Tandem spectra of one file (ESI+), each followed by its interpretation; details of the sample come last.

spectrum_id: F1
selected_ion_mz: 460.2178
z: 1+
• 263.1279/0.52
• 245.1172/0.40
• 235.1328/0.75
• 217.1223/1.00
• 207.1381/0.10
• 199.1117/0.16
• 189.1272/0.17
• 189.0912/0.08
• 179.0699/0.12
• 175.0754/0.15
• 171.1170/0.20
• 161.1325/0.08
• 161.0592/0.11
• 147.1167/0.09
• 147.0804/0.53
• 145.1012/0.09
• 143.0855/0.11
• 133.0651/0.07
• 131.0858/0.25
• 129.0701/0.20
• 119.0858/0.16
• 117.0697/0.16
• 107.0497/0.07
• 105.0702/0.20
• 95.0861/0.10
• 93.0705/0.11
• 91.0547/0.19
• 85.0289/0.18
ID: Likely formula C21H30O10 ([M+NH4]+, ion C21H34NO10+). Class: Prenol lipids. Confidence 0.99. Collision energy 27.5.
Peak formulas, by exact mass: 263.1279: C15H19O4+ | 245.1172: C15H17O3+ | 235.1328: C14H19O3+ | 217.1223: C14H17O2+ | 207.1381: C13H19O2+ | 199.1117: C14H15O+ | 189.1272: C13H17O+ | 189.0912: C12H13O2+ | 179.0699: C10H11O3+ | 175.0754: C11H11O2+ | 171.1170: C13H15+ | 161.1325: C12H17+ | 161.0592: C10H9O2+ | 147.1167: C11H15+ | 147.0804: C10H11O+ | 145.1012: C11H13+ | 143.0855: C11H11+ | 133.0651: C9H9O+ | 131.0858: C10H11+ | 129.0701: C10H9+ | 119.0858: C9H11+ | 117.0697: C9H9+ | 107.0497: C7H7O+ | 105.0702: C8H9+ | 95.0861: C7H11+ | 93.0705: C7H9+ | 91.0547: C7H7+ | 85.0289: C4H5O2+

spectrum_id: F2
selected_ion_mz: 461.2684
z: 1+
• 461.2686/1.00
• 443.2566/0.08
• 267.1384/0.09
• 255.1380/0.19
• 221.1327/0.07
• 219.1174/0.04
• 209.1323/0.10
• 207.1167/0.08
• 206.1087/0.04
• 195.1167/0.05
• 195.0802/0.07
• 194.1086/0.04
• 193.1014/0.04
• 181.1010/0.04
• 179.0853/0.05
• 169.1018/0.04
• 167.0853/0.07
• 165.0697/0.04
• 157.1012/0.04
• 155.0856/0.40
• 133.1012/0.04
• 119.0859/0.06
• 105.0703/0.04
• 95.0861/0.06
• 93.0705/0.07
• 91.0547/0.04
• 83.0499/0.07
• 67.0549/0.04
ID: Composition C30H37O4+; not identified further. Confidence 0.99. Collision energy 27.5.
Peak formulas, by exact mass: 461.2686: C30H37O4+ (precursor) | 267.1384: C18H19O2+ | 255.1380: C17H19O2+ | 221.1327: C17H17+ | 219.1174: C17H15+ | 209.1323: C16H17+ | 207.1167: C16H15+ | 195.1167: C15H15+ | 195.0802: C14H11O+ | 194.1086: C15H14+• | 193.1014: C15H13+ | 181.1010: C14H13+ | 179.0853: C14H11+ | 169.1018: C13H13+ | 167.0853: C13H11+ | 165.0697: C13H9+ | 157.1012: C12H13+ | 155.0856: C12H11+ | 133.1012: C10H13+ | 119.0859: C9H11+ | 105.0703: C8H9+ | 95.0861: C7H11+ | 93.0705: C7H9+ | 91.0547: C7H7+ | 83.0499: C5H7O+ | 67.0549: C5H7+

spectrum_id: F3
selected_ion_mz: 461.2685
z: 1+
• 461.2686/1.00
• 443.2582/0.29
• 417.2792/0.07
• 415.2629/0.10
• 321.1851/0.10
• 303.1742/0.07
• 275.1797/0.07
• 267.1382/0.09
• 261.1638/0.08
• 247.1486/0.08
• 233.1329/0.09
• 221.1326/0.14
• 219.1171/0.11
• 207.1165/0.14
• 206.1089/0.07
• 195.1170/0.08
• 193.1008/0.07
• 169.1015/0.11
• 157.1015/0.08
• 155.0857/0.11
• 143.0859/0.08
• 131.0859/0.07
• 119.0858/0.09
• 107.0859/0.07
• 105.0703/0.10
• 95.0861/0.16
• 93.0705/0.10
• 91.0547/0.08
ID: Composition C30H37O4+; not identified further. Confidence 0.99. Collision energy 27.5.
Peak formulas, by exact mass: 461.2686: C30H37O4+ (precursor) | 443.2582: C30H35O3+ | 417.2792: C29H37O2+ | 415.2629: C29H35O2+ | 321.1851: C22H25O2+ | 303.1742: C22H23O+ | 275.1797: C21H23+ | 267.1382: C18H19O2+ | 261.1638: C20H21+ | 247.1486: C19H19+ | 233.1329: C18H17+ | 221.1326: C17H17+ | 219.1171: C17H15+ | 207.1165: C16H15+ | 206.1089: C16H14+• | 195.1170: C15H15+ | 193.1008: C15H13+ | 169.1015: C13H13+ | 157.1015: C12H13+ | 155.0857: C12H11+ | 143.0859: C11H11+ | 131.0859: C10H11+ | 119.0858: C9H11+ | 107.0859: C8H11+ | 105.0703: C8H9+ | 95.0861: C7H11+ | 93.0705: C7H9+ | 91.0547: C7H7+

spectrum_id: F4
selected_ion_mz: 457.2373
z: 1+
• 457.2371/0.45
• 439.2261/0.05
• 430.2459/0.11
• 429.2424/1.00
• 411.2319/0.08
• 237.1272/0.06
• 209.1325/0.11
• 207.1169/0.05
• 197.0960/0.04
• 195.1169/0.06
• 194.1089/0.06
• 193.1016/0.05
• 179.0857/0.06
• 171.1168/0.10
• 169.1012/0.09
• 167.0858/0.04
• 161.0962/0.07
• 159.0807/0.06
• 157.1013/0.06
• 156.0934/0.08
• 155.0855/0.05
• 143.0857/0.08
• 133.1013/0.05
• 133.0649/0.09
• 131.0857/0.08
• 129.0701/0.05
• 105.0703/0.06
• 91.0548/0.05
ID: Ion formula probably C30H33O4+. Confidence 0.60. Collision energy 27.5.
Peak formulas, by exact mass: 457.2371: C30H33O4+ (precursor) | 439.2261: C30H31O3+ | 429.2424: C29H33O3+ | 411.2319: C29H31O2+ | 237.1272: C17H17O+ | 209.1325: C16H17+ | 207.1169: C16H15+ | 197.0960: C14H13O+ | 195.1169: C15H15+ | 193.1016: C15H13+ | 179.0857: C14H11+ | 171.1168: C13H15+ | 169.1012: C13H13+ | 167.0858: C13H11+ | 161.0962: C11H13O+ | 159.0807: C11H11O+ | 157.1013: C12H13+ | 155.0855: C12H11+ | 143.0857: C11H11+ | 133.1013: C10H13+ | 133.0649: C9H9O+ | 131.0857: C10H11+ | 129.0701: C10H9+ | 105.0703: C8H9+ | 91.0548: C7H7+

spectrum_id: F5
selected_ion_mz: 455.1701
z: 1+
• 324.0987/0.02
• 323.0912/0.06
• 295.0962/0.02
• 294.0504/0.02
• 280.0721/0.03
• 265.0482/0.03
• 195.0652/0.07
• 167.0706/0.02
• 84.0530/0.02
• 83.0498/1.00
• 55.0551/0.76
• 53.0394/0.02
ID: Composition C25H27O8+; not identified further. Confidence 0.94. Collision energy 27.5.
Peak formulas, by exact mass: 323.0912: C19H15O5+ | 195.0652: C10H11O4+ | 83.0498: C5H7O+ | 55.0551: C4H7+

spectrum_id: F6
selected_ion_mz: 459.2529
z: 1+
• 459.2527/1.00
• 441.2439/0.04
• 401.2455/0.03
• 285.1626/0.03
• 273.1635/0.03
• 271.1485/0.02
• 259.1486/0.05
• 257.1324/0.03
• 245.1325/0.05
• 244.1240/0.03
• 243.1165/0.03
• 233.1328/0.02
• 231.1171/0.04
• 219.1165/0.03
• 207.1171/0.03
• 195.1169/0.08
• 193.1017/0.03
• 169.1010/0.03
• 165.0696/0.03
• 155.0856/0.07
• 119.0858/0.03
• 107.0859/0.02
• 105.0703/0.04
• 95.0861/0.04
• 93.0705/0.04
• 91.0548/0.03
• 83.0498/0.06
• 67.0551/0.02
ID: Composition C30H35O4+; not identified further. Confidence 0.93. Collision energy 27.5.
Peak formulas, by exact mass: 459.2527: C30H35O4+ (precursor) | 441.2439: C30H33O3+ | 273.1635: C21H21+ | 271.1485: C21H19+ | 259.1486: C20H19+ | 257.1324: C20H17+ | 245.1325: C19H17+ | 243.1165: C19H15+ | 233.1328: C18H17+ | 231.1171: C18H15+ | 219.1165: C17H15+ | 207.1171: C16H15+ | 195.1169: C15H15+ | 193.1017: C15H13+ | 169.1010: C13H13+ | 165.0696: C13H9+ | 155.0856: C12H11+ | 119.0858: C9H11+ | 107.0859: C8H11+ | 105.0703: C8H9+ | 95.0861: C7H11+ | 93.0705: C7H9+ | 91.0548: C7H7+ | 83.0498: C5H7O+ | 67.0551: C5H7+

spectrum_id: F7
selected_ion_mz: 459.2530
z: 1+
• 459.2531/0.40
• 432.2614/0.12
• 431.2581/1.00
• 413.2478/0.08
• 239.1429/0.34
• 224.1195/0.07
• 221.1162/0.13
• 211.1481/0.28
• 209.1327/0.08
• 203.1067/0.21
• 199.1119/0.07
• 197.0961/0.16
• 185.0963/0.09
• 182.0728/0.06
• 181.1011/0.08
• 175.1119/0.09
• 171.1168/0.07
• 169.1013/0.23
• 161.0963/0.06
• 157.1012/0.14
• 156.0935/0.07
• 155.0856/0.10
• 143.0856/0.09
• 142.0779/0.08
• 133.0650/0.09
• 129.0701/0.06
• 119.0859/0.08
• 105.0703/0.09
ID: Composition C30H35O4+; not identified further. Confidence 0.98. Collision energy 27.5.
Peak formulas, by exact mass: 459.2531: C30H35O4+ (precursor) | 431.2581: C29H35O3+ | 413.2478: C29H33O2+ | 239.1429: C17H19O+ | 211.1481: C16H19+ | 209.1327: C16H17+ | 203.1067: C13H15O2+ | 199.1119: C14H15O+ | 197.0961: C14H13O+ | 185.0963: C13H13O+ | 181.1011: C14H13+ | 175.1119: C12H15O+ | 171.1168: C13H15+ | 169.1013: C13H13+ | 161.0963: C11H13O+ | 157.1012: C12H13+ | 155.0856: C12H11+ | 143.0856: C11H11+ | 133.0650: C9H9O+ | 129.0701: C10H9+ | 119.0859: C9H11+ | 105.0703: C8H9+

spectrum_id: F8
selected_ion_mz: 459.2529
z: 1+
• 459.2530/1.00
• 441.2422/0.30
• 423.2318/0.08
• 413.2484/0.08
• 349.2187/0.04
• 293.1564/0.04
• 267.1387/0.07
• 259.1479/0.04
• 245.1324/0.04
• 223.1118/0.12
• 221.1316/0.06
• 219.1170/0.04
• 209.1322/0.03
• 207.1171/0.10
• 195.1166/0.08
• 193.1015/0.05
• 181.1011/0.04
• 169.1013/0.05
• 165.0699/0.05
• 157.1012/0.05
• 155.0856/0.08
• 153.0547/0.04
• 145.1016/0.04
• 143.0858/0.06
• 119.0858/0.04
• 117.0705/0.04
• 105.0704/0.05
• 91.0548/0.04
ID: Composition C30H35O4+; not identified further. Confidence 0.91. Collision energy 27.5.
Peak formulas, by exact mass: 459.2530: C30H35O4+ (precursor) | 441.2422: C30H33O3+ | 423.2318: C30H31O2+ | 413.2484: C29H33O2+ | 267.1387: C18H19O2+ | 259.1479: C20H19+ | 245.1324: C19H17+ | 223.1118: C16H15O+ | 219.1170: C17H15+ | 209.1322: C16H17+ | 207.1171: C16H15+ | 195.1166: C15H15+ | 193.1015: C15H13+ | 181.1011: C14H13+ | 169.1013: C13H13+ | 165.0699: C13H9+ | 157.1012: C12H13+ | 155.0856: C12H11+ | 153.0547: C8H9O3+ | 145.1016: C11H13+ | 143.0858: C11H11+ | 119.0858: C9H11+ | 117.0705: C9H9+ | 105.0704: C8H9+ | 91.0548: C7H7+

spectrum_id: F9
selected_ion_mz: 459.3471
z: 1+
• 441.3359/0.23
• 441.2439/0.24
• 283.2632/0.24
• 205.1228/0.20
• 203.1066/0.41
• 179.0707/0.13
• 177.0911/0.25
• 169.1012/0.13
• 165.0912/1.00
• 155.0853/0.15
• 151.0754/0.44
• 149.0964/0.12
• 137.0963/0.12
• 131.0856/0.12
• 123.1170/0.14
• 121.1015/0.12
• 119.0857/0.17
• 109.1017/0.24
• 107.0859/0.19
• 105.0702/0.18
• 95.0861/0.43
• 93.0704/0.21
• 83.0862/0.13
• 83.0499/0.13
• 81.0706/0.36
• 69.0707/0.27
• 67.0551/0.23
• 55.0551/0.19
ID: Composition C29H47O4+; not identified further. Class: Prenol lipids. Confidence 0.98. Collision energy 27.5.
Peak formulas, by exact mass: 441.3359: C29H45O3+ | 283.2632: C18H35O2+ | 205.1228: C13H17O2+ | 203.1066: C13H15O2+ | 179.0707: C10H11O3+ | 177.0911: C11H13O2+ | 169.1012: C13H13+ | 165.0912: C10H13O2+ | 155.0853: C12H11+ | 151.0754: C9H11O2+ | 149.0964: C10H13O+ | 137.0963: C9H13O+ | 131.0856: C10H11+ | 123.1170: C9H15+ | 121.1015: C9H13+ | 119.0857: C9H11+ | 109.1017: C8H13+ | 107.0859: C8H11+ | 105.0702: C8H9+ | 95.0861: C7H11+ | 93.0704: C7H9+ | 83.0862: C6H11+ | 83.0499: C5H7O+ | 81.0706: C6H9+ | 69.0707: C5H9+ | 67.0551: C5H7+ | 55.0551: C4H7+

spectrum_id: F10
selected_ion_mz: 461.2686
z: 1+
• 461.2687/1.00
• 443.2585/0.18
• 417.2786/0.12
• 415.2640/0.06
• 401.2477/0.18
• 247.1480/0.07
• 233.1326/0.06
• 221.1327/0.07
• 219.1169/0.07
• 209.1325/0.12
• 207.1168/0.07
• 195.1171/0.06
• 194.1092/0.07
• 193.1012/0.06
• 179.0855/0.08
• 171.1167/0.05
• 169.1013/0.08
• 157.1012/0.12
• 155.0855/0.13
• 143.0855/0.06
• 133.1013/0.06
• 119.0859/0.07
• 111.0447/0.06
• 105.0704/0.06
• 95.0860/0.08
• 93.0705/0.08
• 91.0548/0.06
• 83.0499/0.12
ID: Composition C30H37O4+; not identified further. Confidence 0.99. Collision energy 27.5.
Peak formulas, by exact mass: 461.2687: C30H37O4+ (precursor) | 443.2585: C30H35O3+ | 417.2786: C29H37O2+ | 415.2640: C29H35O2+ | 401.2477: C28H33O2+ | 247.1480: C19H19+ | 233.1326: C18H17+ | 221.1327: C17H17+ | 219.1169: C17H15+ | 209.1325: C16H17+ | 207.1168: C16H15+ | 195.1171: C15H15+ | 194.1092: C15H14+• | 193.1012: C15H13+ | 179.0855: C14H11+ | 171.1167: C13H15+ | 169.1013: C13H13+ | 157.1012: C12H13+ | 155.0855: C12H11+ | 143.0855: C11H11+ | 133.1013: C10H13+ | 119.0859: C9H11+ | 111.0447: C6H7O2+ | 105.0704: C8H9+ | 95.0860: C7H11+ | 93.0705: C7H9+ | 91.0548: C7H7+ | 83.0499: C5H7O+

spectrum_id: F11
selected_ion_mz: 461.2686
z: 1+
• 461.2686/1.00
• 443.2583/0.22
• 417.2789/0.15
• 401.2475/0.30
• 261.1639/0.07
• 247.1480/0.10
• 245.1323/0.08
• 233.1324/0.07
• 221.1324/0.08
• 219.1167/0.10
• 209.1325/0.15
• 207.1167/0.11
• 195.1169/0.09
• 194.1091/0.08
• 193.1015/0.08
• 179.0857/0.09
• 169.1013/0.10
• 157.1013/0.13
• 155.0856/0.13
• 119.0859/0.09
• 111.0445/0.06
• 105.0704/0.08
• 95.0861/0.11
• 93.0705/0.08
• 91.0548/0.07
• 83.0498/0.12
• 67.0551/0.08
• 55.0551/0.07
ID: Composition C30H37O4+; not identified further. Confidence 0.99. Collision energy 27.5.
Peak formulas, by exact mass: 461.2686: C30H37O4+ (precursor) | 443.2583: C30H35O3+ | 417.2789: C29H37O2+ | 401.2475: C28H33O2+ | 261.1639: C20H21+ | 247.1480: C19H19+ | 245.1323: C19H17+ | 233.1324: C18H17+ | 221.1324: C17H17+ | 219.1167: C17H15+ | 209.1325: C16H17+ | 207.1167: C16H15+ | 195.1169: C15H15+ | 194.1091: C15H14+• | 193.1015: C15H13+ | 179.0857: C14H11+ | 169.1013: C13H13+ | 157.1013: C12H13+ | 155.0856: C12H11+ | 119.0859: C9H11+ | 111.0445: C6H7O2+ | 105.0704: C8H9+ | 95.0861: C7H11+ | 93.0705: C7H9+ | 91.0548: C7H7+ | 83.0498: C5H7O+ | 67.0551: C5H7+ | 55.0551: C4H7+

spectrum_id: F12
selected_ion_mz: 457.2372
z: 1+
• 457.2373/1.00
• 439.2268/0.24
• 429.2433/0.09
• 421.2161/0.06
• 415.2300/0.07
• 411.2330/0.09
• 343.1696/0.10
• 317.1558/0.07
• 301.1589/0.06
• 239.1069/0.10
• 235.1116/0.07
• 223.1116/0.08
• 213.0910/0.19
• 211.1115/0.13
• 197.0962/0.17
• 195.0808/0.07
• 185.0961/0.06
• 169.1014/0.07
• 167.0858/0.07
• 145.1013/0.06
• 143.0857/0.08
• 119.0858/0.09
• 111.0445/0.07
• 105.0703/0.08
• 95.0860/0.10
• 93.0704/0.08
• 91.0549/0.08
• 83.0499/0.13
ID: Composition C30H33O4+; not identified further. Confidence 0.95. Collision energy 27.5.
Peak formulas, by exact mass: 457.2373: C30H33O4+ (precursor) | 439.2268: C30H31O3+ | 429.2433: C29H33O3+ | 421.2161: C30H29O2+ | 411.2330: C29H31O2+ | 343.1696: C24H23O2+ | 301.1589: C22H21O+ | 239.1069: C16H15O2+ | 235.1116: C17H15O+ | 223.1116: C16H15O+ | 213.0910: C14H13O2+ | 211.1115: C15H15O+ | 197.0962: C14H13O+ | 195.0808: C14H11O+ | 185.0961: C13H13O+ | 169.1014: C13H13+ | 167.0858: C13H11+ | 145.1013: C11H13+ | 143.0857: C11H11+ | 119.0858: C9H11+ | 111.0445: C6H7O2+ | 105.0703: C8H9+ | 95.0860: C7H11+ | 93.0704: C7H9+ | 91.0549: C7H7+ | 83.0499: C5H7O+

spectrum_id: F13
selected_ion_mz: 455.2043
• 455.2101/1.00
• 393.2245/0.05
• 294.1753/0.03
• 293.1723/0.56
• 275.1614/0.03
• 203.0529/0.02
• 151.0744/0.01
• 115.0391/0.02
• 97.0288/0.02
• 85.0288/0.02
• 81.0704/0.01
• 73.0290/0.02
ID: No annotation. Collision energy 27.5.

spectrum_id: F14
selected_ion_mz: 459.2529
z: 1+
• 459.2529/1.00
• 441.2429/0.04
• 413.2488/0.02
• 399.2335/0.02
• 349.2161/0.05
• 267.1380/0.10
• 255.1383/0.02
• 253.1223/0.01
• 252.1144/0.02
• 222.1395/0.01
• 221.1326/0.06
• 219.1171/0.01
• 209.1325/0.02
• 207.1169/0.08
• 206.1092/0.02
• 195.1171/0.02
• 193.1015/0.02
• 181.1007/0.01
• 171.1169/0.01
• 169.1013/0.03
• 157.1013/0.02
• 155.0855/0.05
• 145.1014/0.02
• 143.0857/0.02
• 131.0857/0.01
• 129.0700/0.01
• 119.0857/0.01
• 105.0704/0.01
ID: Composition C30H35O4+; not identified further. Confidence 0.97. Collision energy 27.5.
Peak formulas, by exact mass: 459.2529: C30H35O4+ (precursor) | 441.2429: C30H33O3+ | 413.2488: C29H33O2+ | 399.2335: C28H31O2+ | 349.2161: C24H29O2+ | 267.1380: C18H19O2+ | 255.1383: C17H19O2+ | 253.1223: C17H17O2+ | 252.1144: C17H16O2+• | 221.1326: C17H17+ | 219.1171: C17H15+ | 209.1325: C16H17+ | 207.1169: C16H15+ | 206.1092: C16H14+• | 195.1171: C15H15+ | 193.1015: C15H13+ | 181.1007: C14H13+ | 171.1169: C13H15+ | 169.1013: C13H13+ | 157.1013: C12H13+ | 155.0855: C12H11+ | 145.1014: C11H13+ | 143.0857: C11H11+ | 131.0857: C10H11+ | 129.0700: C10H9+ | 119.0857: C9H11+ | 105.0704: C8H9+

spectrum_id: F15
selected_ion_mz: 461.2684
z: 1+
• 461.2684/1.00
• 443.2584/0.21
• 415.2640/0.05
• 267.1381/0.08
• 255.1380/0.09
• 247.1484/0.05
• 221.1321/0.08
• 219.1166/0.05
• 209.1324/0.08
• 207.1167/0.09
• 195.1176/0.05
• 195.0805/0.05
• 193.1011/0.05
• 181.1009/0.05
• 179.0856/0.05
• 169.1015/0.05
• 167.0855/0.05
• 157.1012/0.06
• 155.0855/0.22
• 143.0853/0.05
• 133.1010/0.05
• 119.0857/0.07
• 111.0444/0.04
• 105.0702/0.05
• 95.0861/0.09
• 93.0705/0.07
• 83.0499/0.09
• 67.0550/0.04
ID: Composition C30H37O4+; not identified further. Confidence 0.99. Collision energy 27.5.
Peak formulas, by exact mass: 461.2684: C30H37O4+ (precursor) | 443.2584: C30H35O3+ | 415.2640: C29H35O2+ | 267.1381: C18H19O2+ | 255.1380: C17H19O2+ | 247.1484: C19H19+ | 221.1321: C17H17+ | 219.1166: C17H15+ | 209.1324: C16H17+ | 207.1167: C16H15+ | 195.1176: C15H15+ | 195.0805: C14H11O+ | 193.1011: C15H13+ | 181.1009: C14H13+ | 179.0856: C14H11+ | 169.1015: C13H13+ | 167.0855: C13H11+ | 157.1012: C12H13+ | 155.0855: C12H11+ | 143.0853: C11H11+ | 133.1010: C10H13+ | 119.0857: C9H11+ | 111.0444: C6H7O2+ | 105.0702: C8H9+ | 95.0861: C7H11+ | 93.0705: C7H9+ | 83.0499: C5H7O+ | 67.0550: C5H7+

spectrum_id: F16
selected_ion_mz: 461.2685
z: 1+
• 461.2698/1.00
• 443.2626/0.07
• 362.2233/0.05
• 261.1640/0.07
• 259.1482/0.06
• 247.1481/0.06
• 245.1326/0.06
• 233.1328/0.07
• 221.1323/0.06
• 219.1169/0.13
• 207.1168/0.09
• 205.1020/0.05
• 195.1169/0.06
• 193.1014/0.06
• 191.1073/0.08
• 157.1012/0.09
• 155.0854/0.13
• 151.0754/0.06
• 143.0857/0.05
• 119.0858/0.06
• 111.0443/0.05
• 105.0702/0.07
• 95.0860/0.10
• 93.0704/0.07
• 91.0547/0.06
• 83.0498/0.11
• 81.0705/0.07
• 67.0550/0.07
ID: Composition C30H37O4+; not identified further. Confidence 0.99. Collision energy 27.5.
Peak formulas, by exact mass: 461.2698: C30H37O4+ (precursor) | 261.1640: C20H21+ | 259.1482: C20H19+ | 247.1481: C19H19+ | 245.1326: C19H17+ | 233.1328: C18H17+ | 221.1323: C17H17+ | 219.1169: C17H15+ | 207.1168: C16H15+ | 205.1020: C16H13+ | 195.1169: C15H15+ | 193.1014: C15H13+ | 191.1073: C12H15O2+ | 157.1012: C12H13+ | 155.0854: C12H11+ | 151.0754: C9H11O2+ | 143.0857: C11H11+ | 119.0858: C9H11+ | 111.0443: C6H7O2+ | 105.0702: C8H9+ | 95.0860: C7H11+ | 93.0704: C7H9+ | 91.0547: C7H7+ | 83.0498: C5H7O+ | 81.0705: C6H9+ | 67.0550: C5H7+

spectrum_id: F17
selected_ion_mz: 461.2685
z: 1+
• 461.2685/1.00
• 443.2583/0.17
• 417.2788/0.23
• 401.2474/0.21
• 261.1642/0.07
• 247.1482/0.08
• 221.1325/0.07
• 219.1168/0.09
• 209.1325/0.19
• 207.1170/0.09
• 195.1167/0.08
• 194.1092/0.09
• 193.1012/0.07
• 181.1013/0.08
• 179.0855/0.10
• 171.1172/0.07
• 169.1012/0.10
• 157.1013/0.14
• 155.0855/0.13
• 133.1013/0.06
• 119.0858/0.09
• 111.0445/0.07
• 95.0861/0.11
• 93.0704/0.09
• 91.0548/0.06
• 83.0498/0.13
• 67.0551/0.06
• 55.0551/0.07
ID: Composition C30H37O4+; not identified further. Confidence 0.99. Collision energy 27.5.
Peak formulas, by exact mass: 461.2685: C30H37O4+ (precursor) | 443.2583: C30H35O3+ | 417.2788: C29H37O2+ | 401.2474: C28H33O2+ | 261.1642: C20H21+ | 247.1482: C19H19+ | 221.1325: C17H17+ | 219.1168: C17H15+ | 209.1325: C16H17+ | 207.1170: C16H15+ | 195.1167: C15H15+ | 194.1092: C15H14+• | 193.1012: C15H13+ | 181.1013: C14H13+ | 179.0855: C14H11+ | 171.1172: C13H15+ | 169.1012: C13H13+ | 157.1013: C12H13+ | 155.0855: C12H11+ | 133.1013: C10H13+ | 119.0858: C9H11+ | 111.0445: C6H7O2+ | 95.0861: C7H11+ | 93.0704: C7H9+ | 91.0548: C7H7+ | 83.0498: C5H7O+ | 67.0551: C5H7+ | 55.0551: C4H7+

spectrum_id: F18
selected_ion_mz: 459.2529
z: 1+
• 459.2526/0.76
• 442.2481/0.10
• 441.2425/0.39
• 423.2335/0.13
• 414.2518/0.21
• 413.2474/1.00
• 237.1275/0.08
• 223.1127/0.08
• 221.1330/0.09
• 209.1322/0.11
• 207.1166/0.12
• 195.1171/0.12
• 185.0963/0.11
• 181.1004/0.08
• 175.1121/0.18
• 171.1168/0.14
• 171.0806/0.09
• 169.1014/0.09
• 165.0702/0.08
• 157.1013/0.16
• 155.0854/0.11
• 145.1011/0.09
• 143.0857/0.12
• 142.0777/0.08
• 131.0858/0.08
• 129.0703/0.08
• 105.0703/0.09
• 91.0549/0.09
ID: Composition C30H35O4+; not identified further. Confidence 0.93. Collision energy 27.5.
Peak formulas, by exact mass: 459.2526: C30H35O4+ (precursor) | 441.2425: C30H33O3+ | 423.2335: C30H31O2+ | 413.2474: C29H33O2+ | 237.1275: C17H17O+ | 223.1127: C16H15O+ | 221.1330: C17H17+ | 209.1322: C16H17+ | 207.1166: C16H15+ | 195.1171: C15H15+ | 185.0963: C13H13O+ | 175.1121: C12H15O+ | 171.1168: C13H15+ | 171.0806: C12H11O+ | 169.1014: C13H13+ | 165.0702: C13H9+ | 157.1013: C12H13+ | 155.0854: C12H11+ | 145.1011: C11H13+ | 143.0857: C11H11+ | 131.0858: C10H11+ | 129.0703: C10H9+ | 105.0703: C8H9+ | 91.0549: C7H7+

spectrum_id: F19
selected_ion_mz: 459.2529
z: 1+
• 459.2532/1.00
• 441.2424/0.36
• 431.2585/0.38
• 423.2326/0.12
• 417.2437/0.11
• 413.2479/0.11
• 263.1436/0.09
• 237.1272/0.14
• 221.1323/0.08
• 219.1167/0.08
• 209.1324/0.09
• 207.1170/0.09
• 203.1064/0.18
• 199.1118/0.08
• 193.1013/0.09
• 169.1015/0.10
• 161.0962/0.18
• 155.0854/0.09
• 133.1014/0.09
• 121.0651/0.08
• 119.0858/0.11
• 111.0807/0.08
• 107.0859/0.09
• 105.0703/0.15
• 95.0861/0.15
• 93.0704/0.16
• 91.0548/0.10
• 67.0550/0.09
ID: Composition C30H35O4+; not identified further. Confidence 0.93. Collision energy 27.5.
Peak formulas, by exact mass: 459.2532: C30H35O4+ (precursor) | 441.2424: C30H33O3+ | 431.2585: C29H35O3+ | 423.2326: C30H31O2+ | 417.2437: C28H33O3+ | 413.2479: C29H33O2+ | 263.1436: C19H19O+ | 237.1272: C17H17O+ | 221.1323: C17H17+ | 219.1167: C17H15+ | 209.1324: C16H17+ | 207.1170: C16H15+ | 203.1064: C13H15O2+ | 199.1118: C14H15O+ | 193.1013: C15H13+ | 169.1015: C13H13+ | 161.0962: C11H13O+ | 155.0854: C12H11+ | 133.1014: C10H13+ | 121.0651: C8H9O+ | 119.0858: C9H11+ | 111.0807: C7H11O+ | 107.0859: C8H11+ | 105.0703: C8H9+ | 95.0861: C7H11+ | 93.0704: C7H9+ | 91.0548: C7H7+ | 67.0550: C5H7+

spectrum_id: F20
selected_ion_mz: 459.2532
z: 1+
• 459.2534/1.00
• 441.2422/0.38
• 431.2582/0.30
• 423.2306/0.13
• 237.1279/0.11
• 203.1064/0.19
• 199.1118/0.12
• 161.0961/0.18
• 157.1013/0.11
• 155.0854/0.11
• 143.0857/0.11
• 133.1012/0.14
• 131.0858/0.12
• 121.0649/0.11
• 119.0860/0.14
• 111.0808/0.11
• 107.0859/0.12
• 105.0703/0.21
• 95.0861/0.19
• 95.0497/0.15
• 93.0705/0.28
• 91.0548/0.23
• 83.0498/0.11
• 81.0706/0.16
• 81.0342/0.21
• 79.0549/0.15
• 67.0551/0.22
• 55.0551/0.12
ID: Composition C30H35O4+; not identified further. Confidence 0.93. Collision energy 27.5.
Peak formulas, by exact mass: 459.2534: C30H35O4+ (precursor) | 441.2422: C30H33O3+ | 431.2582: C29H35O3+ | 237.1279: C17H17O+ | 203.1064: C13H15O2+ | 199.1118: C14H15O+ | 161.0961: C11H13O+ | 157.1013: C12H13+ | 155.0854: C12H11+ | 143.0857: C11H11+ | 133.1012: C10H13+ | 131.0858: C10H11+ | 121.0649: C8H9O+ | 119.0860: C9H11+ | 111.0808: C7H11O+ | 107.0859: C8H11+ | 105.0703: C8H9+ | 95.0861: C7H11+ | 95.0497: C6H7O+ | 93.0705: C7H9+ | 91.0548: C7H7+ | 83.0498: C5H7O+ | 81.0706: C6H9+ | 81.0342: C5H5O+ | 79.0549: C6H7+ | 67.0551: C5H7+ | 55.0551: C4H7+

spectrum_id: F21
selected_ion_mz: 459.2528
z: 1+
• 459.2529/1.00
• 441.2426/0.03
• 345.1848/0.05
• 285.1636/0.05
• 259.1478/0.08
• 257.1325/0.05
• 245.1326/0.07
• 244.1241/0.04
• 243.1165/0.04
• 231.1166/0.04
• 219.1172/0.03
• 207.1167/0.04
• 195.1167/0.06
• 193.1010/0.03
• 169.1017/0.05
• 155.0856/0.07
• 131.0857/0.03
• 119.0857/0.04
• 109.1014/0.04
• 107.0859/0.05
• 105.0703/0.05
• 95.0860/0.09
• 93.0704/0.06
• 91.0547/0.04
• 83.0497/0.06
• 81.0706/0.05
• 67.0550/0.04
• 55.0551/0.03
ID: Composition C30H35O4+; not identified further. Confidence 0.93. Collision energy 27.5.
Peak formulas, by exact mass: 459.2529: C30H35O4+ (precursor) | 441.2426: C30H33O3+ | 345.1848: C24H25O2+ | 285.1636: C22H21+ | 259.1478: C20H19+ | 257.1325: C20H17+ | 245.1326: C19H17+ | 244.1241: C19H16+• | 243.1165: C19H15+ | 231.1166: C18H15+ | 219.1172: C17H15+ | 207.1167: C16H15+ | 195.1167: C15H15+ | 193.1010: C15H13+ | 169.1017: C13H13+ | 155.0856: C12H11+ | 131.0857: C10H11+ | 119.0857: C9H11+ | 109.1014: C8H13+ | 107.0859: C8H11+ | 105.0703: C8H9+ | 95.0860: C7H11+ | 93.0704: C7H9+ | 91.0547: C7H7+ | 83.0497: C5H7O+ | 81.0706: C6H9+ | 67.0550: C5H7+ | 55.0551: C4H7+

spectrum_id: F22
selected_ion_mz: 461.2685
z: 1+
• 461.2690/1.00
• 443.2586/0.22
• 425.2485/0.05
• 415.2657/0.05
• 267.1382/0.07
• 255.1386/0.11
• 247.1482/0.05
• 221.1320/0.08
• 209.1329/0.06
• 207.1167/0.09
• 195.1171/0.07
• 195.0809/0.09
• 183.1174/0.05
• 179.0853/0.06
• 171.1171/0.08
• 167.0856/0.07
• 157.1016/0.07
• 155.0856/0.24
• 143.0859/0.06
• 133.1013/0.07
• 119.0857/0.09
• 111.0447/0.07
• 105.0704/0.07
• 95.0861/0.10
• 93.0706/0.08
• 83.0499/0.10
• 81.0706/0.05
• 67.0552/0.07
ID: Composition C30H37O4+; not identified further. Confidence 0.99. Collision energy 27.5.
Peak formulas, by exact mass: 461.2690: C30H37O4+ (precursor) | 443.2586: C30H35O3+ | 425.2485: C30H33O2+ | 267.1382: C18H19O2+ | 255.1386: C17H19O2+ | 247.1482: C19H19+ | 221.1320: C17H17+ | 209.1329: C16H17+ | 207.1167: C16H15+ | 195.1171: C15H15+ | 195.0809: C14H11O+ | 183.1174: C14H15+ | 179.0853: C14H11+ | 171.1171: C13H15+ | 167.0856: C13H11+ | 157.1016: C12H13+ | 155.0856: C12H11+ | 143.0859: C11H11+ | 133.1013: C10H13+ | 119.0857: C9H11+ | 111.0447: C6H7O2+ | 105.0704: C8H9+ | 95.0861: C7H11+ | 93.0706: C7H9+ | 83.0499: C5H7O+ | 81.0706: C6H9+ | 67.0552: C5H7+

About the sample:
Study organism: Schisandra chinensis
MS platform: Q Exactive
Study: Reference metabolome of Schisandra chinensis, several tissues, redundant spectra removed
